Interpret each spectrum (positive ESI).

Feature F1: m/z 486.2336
75.8844   30, 81.0700   34, 85.0283   73 [C4H5O2+], 95.0128   71 [C5H3O2+], 103.0666   30, 113.0230   33
137.0593   383 [C8H9O2+], 139.1112   35, 141.0179   172 [C6H5O4+], 149.0597   42 [C9H9O2+], 161.0594   107 [C10H9O2+], 163.0749   220 [C10H11O2+]
175.0756   58 [C11H11O2+], 177.0906   999 [C11H13O2+], 189.0909   153 [C12H13O2+], 191.1060   83 [C12H15O2+], 201.0911   87 [C13H13O2+], 203.0708   47 [C12H11O3+]
221.9815   31, 233.0806   52 [C13H13O4+], 247.1680   44 [C16H23O2+], 257.1532   195 [C17H21O2+], 275.1636   441 [C17H23O3+], 293.1742   850 [C17H25O4+ (loss of C6H11NO6)]
444.9608   32, 469.2060   47 [C23H33O10+ (loss of NH3)], 486.2342   404 [C23H36NO10+ precursor]
Assignment: Ion C23H36NO10+, likely [M+NH4]+ of C23H32O10; structure open. tR 313 s.

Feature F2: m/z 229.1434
67.0542   71 [C5H7+ (loss of C7H14O4)], 68.0819   30, 69.0698   53 [C5H9+ (loss of C7H12O4)], 71.0489   43 [C4H7O+ (loss of C8H14O3)], 81.0698   39, 83.0857   34
95.0487   42 [C6H7O+ (loss of C6H14O3)], 95.0852   49 [C7H11+ (loss of C5H10O4)], 109.1010   999 [C8H13+ (loss of C4H8O4)], 119.0859   64 [C9H11+ (loss of C3H10O4)], 123.1166   138 [C9H15+ (loss of C3H6O4)], 127.1113   367 [C8H15O+ (loss of C4H6O3)]
133.1005   47 [C10H13+ (loss of C2H8O4)], 137.0957   102 [C9H13O+ (loss of C3H8O3)], 145.1562   29, 155.1064   85 [C9H15O2+ (loss of C3H6O2)], 161.0953   49 [C11H13O+ (loss of CH8O3)], 169.1227   35
179.1061   103 [C11H15O2+ (loss of CH6O2)], 197.1166   102 [C11H17O3+ (loss of CH4O)], 204.2607   34
Assignment: Ion C12H21O4+, likely [M+H]+ of C12H20O4; structure open. Likely class: Keto acids and derivatives. tR 314 s.

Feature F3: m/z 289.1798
57.0703   30, 69.0699   36, 81.0697   71 [C6H9+], 95.0854   109 [C7H11+ (loss of C11H14O3)], 98.0663   27, 99.0798   31
111.0436   37, 123.0802   66 [C8H11O+ (loss of C10H14O2)], 135.0801   77 [C9H11O+ (loss of C9H14O2)], 151.0749   674 [C9H11O2+ (loss of C9H14O)], 163.0758   72 [C10H11O2+ (loss of C8H14O)], 173.0963   54 [C12H13O+ (loss of C6H12O2)]
175.0744   41 [C11H11O2+ (loss of C7H14O)], 175.1111   42 [C12H15O+ (loss of C6H10O2)], 176.0833   43, 177.0907   235 [C11H13O2+ (loss of C7H12O)], 189.0910   117 [C12H13O2+ (loss of C6H12O)], 191.1064   999 [C12H15O2+ (loss of C6H10O)]
201.0903   34, 203.1063   180 [C13H15O2+ (loss of C5H10O)], 205.1223   70 [C13H17O2+ (loss of C5H8O)], 215.1060   97 [C14H15O2+ (loss of C4H10O)], 256.1461   41, 261.1850   56 [C17H25O2+ (loss of CO)]
271.1684   199 [C18H23O2+ (loss of H2O)], 289.1796   345 [C18H25O3+ precursor]
Assignment: Ion formula C18H25O3+; adduct and structure open. tR 323 s.

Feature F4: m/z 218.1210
55.0181   70 [C3H3O+ (loss of C7H17NOS)], 55.0545   285 [C4H7+ (loss of C6H13NO2S)], 55.9345   63, 58.9952   304 [C2H3S+ (loss of C8H17NO2)], 67.0541   123 [C5H7+ (loss of C5H13NO2S)], 69.0699   125 [C5H9+ (loss of C5H11NO2S)]
73.0105   39, 74.0059   42 [C2H4NS+ (loss of C8H16O2)], 76.0215   144 [C2H6NS+ (loss of C8H14O2)], 86.9897   264 [C3H3OS+ (loss of C7H17NO)], 87.0262   370 [C4H7S+ (loss of C6H13NO2)], 88.0213   50 [C3H6NS+ (loss of C7H14O2)]
88.0390   45 [C3H6NO2+ (loss of C7H14S)], 88.9683   74 [C2HO2S+ (loss of C8H19N)], 93.0695   42 [C7H9+ (loss of C3H11NO2S)], 95.0854   477 [C7H11+ (loss of C3H9NO2S)], 97.1009   127 [C7H13+ (loss of C3H7NO2S)], 105.0005   112 [C3H5O2S+ (loss of C7H15N)]
114.1275   769 [C7H16N+ (loss of C3H4O2S)], 114.9713   34, 116.0525   80 [C5H10NS+ (loss of C5H10O2)], 128.9503   308, 129.0731   81 [C7H13S+ (loss of C3H7NO2)], 146.9611   72
155.0889   48 [C9H15S+ (loss of CH5NO2)], 172.1152   292 [C9H18NS+ (loss of CH2O2)], 176.9717   568, 194.9826   345, 201.0940   999 [C10H17O2S+ (loss of NH3)], 218.1205   870 [C10H20NO2S+ precursor]
Assignment: Ion C10H20NO2S+, likely [M+H]+ of C10H19NO2S; structure open. Likely class: Carboxylic acids and derivatives. tR 290 s.
Candidates for C10H19NO2S [M+H]+, with the chance of each: 0.38 2-hexyl-1,3-thiazolidine-4-carboxylic acid, CCCCCCC1NC(C(=O)O)CS1; 0.62 not listed

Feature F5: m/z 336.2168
81.0700   77 [C6H9+], 85.0283   999 [C4H5O2+], 91.0543   61 [C7H7+], 105.0700   99 [C8H9+], 119.0851   104 [C9H11+], 137.0961   86 [C9H13O+ (loss of C10H17NO3)]
147.1169   124 [C11H15+ (loss of C8H15NO4)], 165.0910   657 [C10H13O2+ (loss of C9H17NO2)], 184.0962   92 [C9H14NO3+ (loss of C10H16O)], 261.1508   118, 325.9803   58, 336.2157   639 [C19H30NO4+ precursor]
Assignment: Ion formula C19H30NO4+; adduct and structure open. Likely class: Fatty Acyls. tR 308 s.

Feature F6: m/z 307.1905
67.0543   24, 95.0856   56 [C7H11+], 122.0964   33, 123.0804   76 [C8H11O+ (loss of C10H16O3)], 151.0751   999 [C9H11O2+ (loss of C9H16O2)], 177.0906   46 [C11H13O2+ (loss of C7H14O2)]
182.1169   50, 191.1062   160 [C12H15O2+ (loss of C6H12O2)], 203.1061   50 [C13H15O2+ (loss of C5H12O2)], 261.1854   22, 271.1685   67 [C18H23O2+ (loss of 2 H2O)], 289.1796   129 [C18H25O3+ (loss of H2O)]
Assignment: Ion formula C18H27O4+; adduct and structure open. tR 323 s.

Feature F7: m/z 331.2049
55.0543   31 [C4H7+], 56.0171   22, 56.0496   51 [C3H6N+], 57.0702   29 [C4H9+], 58.9951   38 [C2H3S+], 67.0541   84 [C5H7+]
69.0698   39 [C5H9+], 70.0649   25, 74.0056   34 [C2H4NS+], 76.0214   42 [C2H6NS+], 79.0541   27 [C6H7+], 81.0697   106 [C6H9+]
83.0854   32 [C6H11+], 85.0105   21, 86.9900   22, 87.0261   61 [C4H7S+], 91.0541   30 [C7H7+], 93.0697   62 [C7H9+]
95.0853   91 [C7H11+], 97.0104   140 [C5H5S+], 107.0852   45 [C8H11+], 109.1012   28 [C8H13+], 113.0419   21, 121.1005   29 [C9H13+]
131.0845   21, 133.1010   30 [C10H13+ (loss of C6H18N2O3S)], 137.0414   34 [C8H9S+ (loss of C8H22N2O3)], 151.0572   27 [C9H11S+ (loss of C7H20N2O3)], 210.1849   646 [C13H24NO+ (loss of C3H7NO2S)], 240.1779   25
251.1458   71 [C15H23OS+ (loss of CH8N2O2)], 268.1721   190 [C15H26NOS+ (loss of CH5NO2)], 285.1974   25, 286.1831   55 [C15H28NO2S+ (loss of CH3NO)], 314.1769   70 [C16H28NO3S+ (loss of NH3)], 331.2043   999 [C16H31N2O3S+ precursor]
Assignment: Ion C16H31N2O3S+, likely [M+H]+ of C16H30N2O3S; structure open. tR 292 s.

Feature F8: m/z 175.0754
81.0088   49, 87.0438   134 [C4H7O2+ (loss of C7H4)], 88.0216   84, 91.0542   153 [C7H7+ (loss of C4H4O2)], 117.0700   47 [C9H9+ (loss of C2H2O2)], 119.0856   309 [C9H11+ (loss of C2O2)]
147.0802   106 [C10H11O+ (loss of CO)], 150.8839   46, 175.0750   999 [C11H11O2+ precursor]
Assignment: Ion formula C11H11O2+; adduct and structure open. tR 324 s.

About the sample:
Species: Mus musculus
MS platform: Q Exactive
Data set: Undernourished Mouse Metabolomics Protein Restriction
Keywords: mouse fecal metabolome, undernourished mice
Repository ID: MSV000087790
